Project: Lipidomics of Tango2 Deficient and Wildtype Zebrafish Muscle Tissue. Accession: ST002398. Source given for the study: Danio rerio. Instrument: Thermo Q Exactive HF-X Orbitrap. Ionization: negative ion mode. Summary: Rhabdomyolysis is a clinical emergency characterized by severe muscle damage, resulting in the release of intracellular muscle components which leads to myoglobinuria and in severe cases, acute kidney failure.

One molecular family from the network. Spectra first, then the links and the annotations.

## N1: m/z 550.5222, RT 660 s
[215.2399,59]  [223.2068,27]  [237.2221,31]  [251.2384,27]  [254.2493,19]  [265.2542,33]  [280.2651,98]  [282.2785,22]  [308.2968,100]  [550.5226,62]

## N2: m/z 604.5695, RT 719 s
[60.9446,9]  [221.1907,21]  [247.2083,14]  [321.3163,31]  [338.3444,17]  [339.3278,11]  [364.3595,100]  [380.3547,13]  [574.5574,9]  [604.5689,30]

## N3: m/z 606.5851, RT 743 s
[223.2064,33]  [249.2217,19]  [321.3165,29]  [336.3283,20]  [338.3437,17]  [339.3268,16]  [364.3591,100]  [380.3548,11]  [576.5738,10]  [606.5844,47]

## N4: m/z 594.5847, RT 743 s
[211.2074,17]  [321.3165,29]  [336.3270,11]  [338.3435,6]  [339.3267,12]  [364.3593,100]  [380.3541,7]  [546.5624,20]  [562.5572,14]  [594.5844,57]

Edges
N3 vs N2: delta m/z 2.0156, +H2
N3 vs N4: delta m/z 12.0004, +C
N3 vs N1: delta m/z 56.0629, +C4H8

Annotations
N3: C39H76NO3-; most likely C39H77NO3 as [M-H]-. No structure assigned. Likely class: Sphingolipids.
N2: Composition C39H74NO3-; not identified further.
N4: Composition C38H76NO3-; not identified further.
N1: C35H68NO3-; most likely C35H69NO3 as [M-H]-. No structure assigned. Likely class: Sphingolipids.
